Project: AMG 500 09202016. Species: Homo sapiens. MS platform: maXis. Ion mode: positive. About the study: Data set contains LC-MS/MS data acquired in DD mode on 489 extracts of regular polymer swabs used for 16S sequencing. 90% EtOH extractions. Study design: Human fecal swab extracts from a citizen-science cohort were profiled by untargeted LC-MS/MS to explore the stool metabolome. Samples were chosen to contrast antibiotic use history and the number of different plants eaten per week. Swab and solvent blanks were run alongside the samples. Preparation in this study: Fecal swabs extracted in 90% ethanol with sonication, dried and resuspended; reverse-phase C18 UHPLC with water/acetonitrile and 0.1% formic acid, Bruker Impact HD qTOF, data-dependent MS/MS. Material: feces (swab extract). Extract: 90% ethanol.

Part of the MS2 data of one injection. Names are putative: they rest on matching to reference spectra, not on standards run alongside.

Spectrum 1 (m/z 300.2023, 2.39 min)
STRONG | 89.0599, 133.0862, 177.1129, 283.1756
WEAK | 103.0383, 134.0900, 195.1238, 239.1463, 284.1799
C12H26O7, seen as [M+NH4]+; assigned to Hexaethylene glycol, OCCOCCOCCOCCOCCOCCO. Likely class: Organooxygen compounds. Confidence 0.94.
Fragment ions: 283.1756 C12H27O7+ (loss of NH3) | 195.1238 C8H19O5+ (*OCCOCCOCCOCCO) | 133.0862 C6H13O3+ (*CCOCCOCCO) | 89.0599 C4H9O2+ (*CCOCCO)
Structure candidates for C12H26O7 [M+NH4]+, most likely first: Hexaethylene glycol, OCCOCCOCCOCCOCCOCCO, p=0.94 | not listed, p=0.06

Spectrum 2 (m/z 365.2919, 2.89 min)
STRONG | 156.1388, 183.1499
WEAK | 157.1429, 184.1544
Composition C20H37N4O2+; not identified further. Confidence 0.97.
Fragment ions: 183.1499 C10H19N2O+ | 156.1388 C9H18NO+

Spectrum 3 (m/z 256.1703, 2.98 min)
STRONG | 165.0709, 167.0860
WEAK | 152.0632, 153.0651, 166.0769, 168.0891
Unassigned.

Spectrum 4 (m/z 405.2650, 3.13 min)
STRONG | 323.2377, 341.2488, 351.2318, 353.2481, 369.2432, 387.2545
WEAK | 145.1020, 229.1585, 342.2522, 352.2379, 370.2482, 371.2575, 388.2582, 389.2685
Tentative: 3a-7,12-diketo-cholanic-acid (C24H36O5, [M+H]+), CC(CCC(=O)O)C1CCC2C3C(=O)CC4CC(O)CCC4(C)C3CC(=O)C12C, or a close isomer. (Lipids and lipid-like molecules > Steroids and steroid derivatives).
Fragment ions: 387.2545 C24H35O4+ (loss of H2O) | 369.2432 C24H33O3+ (loss of 2 H2O) | 351.2318 C24H31O2+ (loss of 3 H2O) | 341.2488 C23H33O2+ (loss of CH2O2 + H2O) | 323.2377 C23H31O+ (loss of CH6O4) | 229.1585 C16H21O+ | 145.1020 C11H13+

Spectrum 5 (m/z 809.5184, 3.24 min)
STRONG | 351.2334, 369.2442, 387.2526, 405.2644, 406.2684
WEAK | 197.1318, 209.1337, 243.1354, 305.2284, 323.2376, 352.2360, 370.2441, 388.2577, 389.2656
Composition C48H73O10+; not identified further. Likely class: Steroids and steroid derivatives. Confidence 1.00.
Fragment ions: 405.2644 C24H37O5+ | 387.2526 C24H35O4+ | 369.2442 C24H33O3+ | 351.2334 C24H31O2+ | 323.2376 C23H31O+ | 305.2284 C23H29+ | 209.1337 C16H17+

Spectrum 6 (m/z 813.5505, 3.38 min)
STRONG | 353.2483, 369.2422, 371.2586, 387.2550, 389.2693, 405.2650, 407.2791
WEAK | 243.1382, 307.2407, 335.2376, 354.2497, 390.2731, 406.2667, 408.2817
Composition C48H77O10+; not identified further. Likely class: Steroids and steroid derivatives. Confidence 1.00.
Fragment ions: 407.2791 C24H39O5+ | 405.2650 C24H37O5+ | 389.2693 C24H37O4+ | 387.2550 C24H35O4+ | 371.2586 C24H35O3+ | 369.2422 C24H33O3+ | 353.2483 C24H33O2+ | 335.2376 C24H31O+ | 243.1382 C16H19O2+

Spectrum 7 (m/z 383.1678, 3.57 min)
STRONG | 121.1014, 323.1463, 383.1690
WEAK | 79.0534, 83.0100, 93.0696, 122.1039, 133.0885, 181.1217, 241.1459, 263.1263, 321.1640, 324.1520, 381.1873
Likely formula C17H28O8 ([M+Na]+, ion C17H28NaO8+). Likely class: Carboxylic acids and derivatives. Confidence 0.90.
Fragment ions: 383.1690 C17H28NaO8+ precursor | 323.1463 C15H24NaO6+ (loss of C2H4O2) | 263.1263 C13H20NaO4+ | 121.1014 C9H13+ | 93.0696 C7H9+ | 83.0100 C2H4NaO2+
Structure candidates for C17H28O8 [M+Na]+, most likely first: 4,6,8-triacetyloxynonan-2-yl acetate, CC(=O)OC(C)CC(CC(CC(C)OC(C)=O)OC(C)=O)OC(C)=O, p=0.24 | [5-acetyloxy-3,3-bis(2-acetyloxyethyl)pentyl] acetate, CC(=O)OCCC(CCOC(C)=O)(CCOC(C)=O)CCOC(C)=O, p=0.23 | [(2R,3R,4R,5S)-3,4,5-triacetyloxynonan-2-yl] acetate, CCCCC(OC(C)=O)C(OC(C)=O)C(OC(C)=O)C(C)OC(C)=O, p=0.08 | not listed, p=0.45

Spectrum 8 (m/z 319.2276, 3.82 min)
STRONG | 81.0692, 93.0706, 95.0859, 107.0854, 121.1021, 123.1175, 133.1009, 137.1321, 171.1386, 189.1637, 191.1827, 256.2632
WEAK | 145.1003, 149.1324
Composition C20H31O3+; not identified further. Confidence 0.99.
Fragment ions: 189.1637 C14H21+ | 171.1386 C10H19O2+ | 149.1324 C11H17+ | 137.1321 C10H17+ | 133.1009 C10H13+ | 123.1175 C9H15+ | 121.1021 C9H13+ | 107.0854 C8H11+ | 95.0859 C7H11+ | 93.0706 C7H9+ | 81.0692 C6H9+
Structure candidates for C20H30O3 [M+H]+, most likely first: Coronarin D, C=C1CCC2C(C)(C)CCCC2(C)C1CC=C1CC(O)OC1=O, p=0.10 | Galanolactone, CC1(C)CCCC2(C)C1CCC1(CO1)C2CC=C1CCOC1=O, p=0.09 | C=C1CCC2C(C)(CO)CCCC2(C)C1CCC1=CCOC1=O, p=0.05 | not listed, p=0.76

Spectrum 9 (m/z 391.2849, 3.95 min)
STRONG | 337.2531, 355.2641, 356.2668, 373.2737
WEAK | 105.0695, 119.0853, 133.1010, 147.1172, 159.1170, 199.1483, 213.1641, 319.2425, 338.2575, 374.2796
[M+H-H2O]+ of cholic acid (C24H40O5); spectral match. CC(CCC(=O)O)C1CCC2C3C(O)CC4CC(O)CCC4(C)C3CC(O)C12C Alternative with the same formula: Muricholic acid (CC(CCC(=O)O)C1CCC2C3C(O)C(O)C4CC(O)CCC4(C)C3CCC12C). Class: Steroids and steroid derivatives.
Fragment ions: 373.2737 C24H37O3+ (loss of H2O) | 355.2641 C24H35O2+ (loss of 2 H2O) | 337.2531 C24H33O+ (loss of 3 H2O) | 319.2425 C24H31+ (loss of H8O4) | 213.1641 C16H21+ | 199.1483 C15H19+ | 159.1170 C12H15+ | 147.1172 C11H15+ | 133.1010 C10H13+ | 119.0853 C9H11+ | 105.0695 C8H9+

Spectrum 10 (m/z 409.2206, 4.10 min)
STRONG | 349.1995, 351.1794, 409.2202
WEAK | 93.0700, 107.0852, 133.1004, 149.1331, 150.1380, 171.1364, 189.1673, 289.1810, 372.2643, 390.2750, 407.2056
Likely formula C20H34O7 ([M+Na]+, ion C20H34NaO7+). Confidence 0.93.
Fragment ions: 409.2202 C20H34NaO7+ precursor | 351.1794 C17H28NaO6+ (loss of C3H6O) | 349.1995 C18H30NaO5+ (loss of C2H4O2) | 289.1810 C18H25O3+ | 149.1331 C11H17+ | 107.0852 C8H11+ | 93.0700 C7H9+

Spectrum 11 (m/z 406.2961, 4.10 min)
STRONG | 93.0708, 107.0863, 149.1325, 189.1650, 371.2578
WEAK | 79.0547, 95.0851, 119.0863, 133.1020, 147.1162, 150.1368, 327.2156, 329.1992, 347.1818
Likely formula C24H36O4 ([M+NH4]+, ion C24H40NO4+). Confidence 0.92.
Fragment ions: 371.2578 C24H35O3+ (loss of H2O + NH3) | 189.1650 C14H21+ | 149.1325 C11H17+ | 133.1020 C10H13+ | 119.0863 C9H11+ | 107.0863 C8H11+ | 95.0851 C7H11+ | 93.0708 C7H9+ | 79.0547 C6H7+
Structure candidates for C24H36O4 [M+NH4]+, most likely first: 3,12-Diketocholanic acid, CC(CCC(=O)O)C1CCC2C3CCC4CC(=O)CCC4(C)C3CC(=O)C12C, p=0.37 | 3,7-Diketocholanic acid, CC(CCC(=O)O)C1CCC2C3C(=O)CC4CC(=O)CCC4(C)C3CCC12C, p=0.04 | 3beta-Hydroxy-11-oxo-5beta-chol-8-en-24-oic Acid, CC(CCC(=O)O)C1CCC2C3=C(C(=O)CC21C)C1(C)CCC(O)CC1CC3, p=0.04 | 7,12-Dioxo-5beta-cholan-24-oic acid, CC(CCC(=O)O)C1CCC2C3C(=O)CC4CCCCC4(C)C3CC(=O)C12C, p=0.03 | not listed, p=0.52

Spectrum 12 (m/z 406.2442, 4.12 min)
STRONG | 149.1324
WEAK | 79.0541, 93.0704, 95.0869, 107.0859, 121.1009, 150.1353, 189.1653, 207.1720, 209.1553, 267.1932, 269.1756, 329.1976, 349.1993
Likely formula C19H32O8 ([M+NH4]+, ion C19H36NO8+). Likely class: Carboxylic acids and derivatives. Confidence 0.94.
Fragment ions: 329.1976 C17H29O6+ (loss of C2H7NO2) | 269.1756 C15H25O4+ | 149.1324 C11H17+ | 121.1009 C9H13+ | 107.0859 C8H11+ | 93.0704 C7H9+ | 79.0541 C6H7+

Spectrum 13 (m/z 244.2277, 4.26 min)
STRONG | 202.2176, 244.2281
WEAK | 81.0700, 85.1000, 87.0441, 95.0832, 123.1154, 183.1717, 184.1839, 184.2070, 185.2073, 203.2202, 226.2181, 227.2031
Likely formula C14H29NO2 ([M+H]+, ion C14H30NO2+). Likely class: Carboxylic acids and derivatives. Confidence 0.94.
Fragment ions: 244.2281 C14H30NO2+ precursor | 226.2181 C14H28NO+ (loss of H2O) | 202.2176 C12H28NO+ (loss of C2H2O) | 184.2070 C12H26N+ (loss of C2H4O2) | 87.0441 C4H7O2+ | 81.0700 C6H9+
Structure candidates for C14H29NO2 [M+H]+, most likely first: CCCCCCCCCCN(CCO)C(C)=O (in silico), p=0.21 | not listed, p=0.79

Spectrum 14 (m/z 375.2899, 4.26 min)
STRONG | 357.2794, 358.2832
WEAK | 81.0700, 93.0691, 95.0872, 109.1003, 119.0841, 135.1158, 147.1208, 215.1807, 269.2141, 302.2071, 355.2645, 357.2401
Composition C24H39O3+; not identified further. Likely class: Steroids and steroid derivatives. Confidence 1.00.
Fragment ions: 357.2794 C24H37O2+ (loss of H2O) | 215.1807 C16H23+ | 81.0700 C6H9+

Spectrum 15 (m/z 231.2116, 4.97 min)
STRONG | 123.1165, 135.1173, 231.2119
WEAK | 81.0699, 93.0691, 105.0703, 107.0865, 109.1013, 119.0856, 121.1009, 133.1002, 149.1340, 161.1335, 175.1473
Composition C17H27+; not identified further. Confidence 1.00.
Fragment ions: 231.2119 C17H27+ precursor | 161.1335 C12H17+ (loss of C5H10) | 135.1173 C10H15+ (loss of C7H12) | 123.1165 C9H15+ | 121.1009 C9H13+ | 119.0856 C9H11+ | 109.1013 C8H13+ | 107.0865 C8H11+ | 105.0703 C8H9+ | 81.0699 C6H9+
Structure candidates for C17H28O [M+H-H2O]+, most likely first: OC1(C2CCC3CCCCC3C2)C2CCCCC21, p=0.05 | 8-(cyclohepten-1-yl)spiro[4.5]decan-8-ol, OC1(C2=CCCCCC2)CCC2(CCCC2)CC1, p=0.05 | di(cycloocten-1-yl)methanol, OC(C1=CCCCCCC1)C1=CCCCCCC1, p=0.04 | not listed, p=0.86

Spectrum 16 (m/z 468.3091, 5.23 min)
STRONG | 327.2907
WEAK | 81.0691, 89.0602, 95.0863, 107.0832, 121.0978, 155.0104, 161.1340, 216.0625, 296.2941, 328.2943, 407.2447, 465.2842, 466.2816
Level 3: LPE 17:0 | C22H46NO7P | [M+H]+.
Fragment ions: 327.2907 C20H39O3+ | 155.0104 C3H8O5P+ | 95.0863 C7H11+ | 89.0602 C4H9O2+ | 81.0691 C6H9+

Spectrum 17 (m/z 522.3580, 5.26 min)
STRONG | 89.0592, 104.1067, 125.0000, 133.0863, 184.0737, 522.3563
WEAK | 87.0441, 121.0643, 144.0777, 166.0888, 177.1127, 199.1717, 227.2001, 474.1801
lysophosphatidylcholine; LPC 18:1; C26H52NO7P; [M+H]+.
Fragment ions: 522.3563 C26H53NO7P+ precursor | 184.0737 C5H15NO4P+ | 125.0000 C2H6O4P+ | 121.0643 C8H9O+ | 104.1067 C5H14NO+ | 87.0441 C4H7O2+

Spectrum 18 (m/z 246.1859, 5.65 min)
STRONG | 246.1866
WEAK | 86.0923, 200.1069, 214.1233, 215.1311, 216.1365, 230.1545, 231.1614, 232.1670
Unassigned.

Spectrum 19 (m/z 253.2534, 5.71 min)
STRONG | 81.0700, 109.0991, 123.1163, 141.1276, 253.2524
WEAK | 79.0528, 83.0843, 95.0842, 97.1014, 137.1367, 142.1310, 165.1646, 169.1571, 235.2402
Composition C17H33O+; not identified further. May be an in-source fragment. Confidence 0.94.
Fragment ions: 253.2524 C17H33O+ precursor | 165.1646 C12H21+ (loss of C5H12O) | 141.1276 C9H17O+ | 123.1163 C9H15+ | 97.1014 C7H13+ | 81.0700 C6H9+

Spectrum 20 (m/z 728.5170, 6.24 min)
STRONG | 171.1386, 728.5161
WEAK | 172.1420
Likely formula C36H70O13 ([M+NH4]+, ion C36H74NO13+). Confidence 0.98.
Fragment ions: 728.5161 C36H74NO13+ precursor | 171.1386 C10H19O2+
Structure candidates for C36H70O13 [M+NH4]+, most likely first: CCCCCCCC(=O)OCCOCCOCCOCCOCCOCCOCCOCCOCCOCCOC(=O)CCCCCCC, p=0.45 | CCCCCCCC(=O)OCCOCCOCCOCCOCCOCCOCCOCCOCCOCCOC(=O)C(CC)CCCC, p=0.15 | CCCCC(CC)C(=O)OCCOCCOCCOCCOCCOCCOCCOCCOCCOCCOC(=O)C(CC)CCCC, p=0.04 | not listed, p=0.36

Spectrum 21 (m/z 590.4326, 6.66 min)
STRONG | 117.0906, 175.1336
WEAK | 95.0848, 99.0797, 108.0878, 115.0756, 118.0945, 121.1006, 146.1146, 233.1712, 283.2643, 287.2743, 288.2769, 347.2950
Unassigned.

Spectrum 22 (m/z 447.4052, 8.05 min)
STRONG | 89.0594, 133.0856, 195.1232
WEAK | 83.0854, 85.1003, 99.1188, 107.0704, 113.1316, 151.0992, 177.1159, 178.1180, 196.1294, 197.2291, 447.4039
Likely formula C26H54O5 ([M+H]+, ion C26H55O5+). Confidence 0.93.
Fragment ions: 447.4039 C26H55O5+ precursor | 195.1232 C8H19O5+ | 107.0704 C4H11O3+ | 83.0854 C6H11+
Structure candidates for C26H54O5 [M+H]+, most likely first: 2-[2-[2-(2-octadecoxyethoxy)ethoxy]ethoxy]ethanol, CCCCCCCCCCCCCCCCCCOCCOCCOCCOCCO, p=0.49 | not listed, p=0.51

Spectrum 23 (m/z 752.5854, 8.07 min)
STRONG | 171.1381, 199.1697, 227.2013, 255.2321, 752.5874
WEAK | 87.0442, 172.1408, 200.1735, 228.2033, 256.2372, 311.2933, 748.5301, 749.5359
Likely formula C40H78O11 ([M+NH4]+, ion C40H82NO11+). Likely class: Glycerolipids. Confidence 0.92.
Fragment ions: 752.5874 C40H82NO11+ precursor | 255.2321 C16H31O2+ | 227.2013 C14H27O2+ | 199.1697 C12H23O2+ | 171.1381 C10H19O2+
Structure candidates for C40H78O11 [M+NH4]+, most likely first: CCCCCCCCCCCC(=O)OCCOCCOCCOCCOCCOCCOCCOCCOC(=O)CCCCCCCCCCC, p=0.51 | CCCCCCCCCCCCCC(=O)OCCOCCOCCOCCOCCOCCOCCOCCOC(=O)CCCCCCCCC (in silico), p=0.06 | not listed, p=0.43

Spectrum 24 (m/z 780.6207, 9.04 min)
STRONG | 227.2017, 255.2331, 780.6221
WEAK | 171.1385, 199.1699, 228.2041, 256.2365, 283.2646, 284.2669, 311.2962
Likely formula C42H82O11 ([M+NH4]+, ion C42H86NO11+). Likely class: Glycerolipids. Confidence 0.94.
Fragment ions: 780.6221 C42H86NO11+ precursor | 311.2962 C20H39O2+ | 283.2646 C18H35O2+ | 255.2331 C16H31O2+ | 227.2017 C14H27O2+ | 199.1699 C12H23O2+ | 171.1385 C10H19O2+
Structure candidates for C42H82O11 [M+NH4]+, most likely first: CCCCCCCCCCCCCC(=O)OCCOCCOCCOCCOCCOCCOCCOCCOC(=O)CCCCCCCCCCC (in silico), p=0.21 | not listed, p=0.79
